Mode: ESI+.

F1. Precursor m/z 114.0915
114.0915	100	precursor
108.9585	3
97.0650	2	C6H9O+ (NH3 lost)
97.0286	1
96.0809	2	C6H10N+ (H2O lost)
91.0574	2
90.9478	11
86.0602	4	C4H8NO+ (C2H4 lost)
83.0494	24	C5H7O+ (CH5N lost)
79.0545	1	C6H7+ (H2O + NH3 lost)
What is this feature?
Ion formula C6H12NO+; adduct and structure open. May be an in-source fragment. RT 73 s.

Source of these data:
Organism or sample type: Homo sapiens
Instrument: Q Exactive
Material: tooth powder
Clinical group: no disease reported
Method: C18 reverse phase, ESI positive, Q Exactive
Extract: methanol-water (1:1)
Data set: phase2 1000 teeth
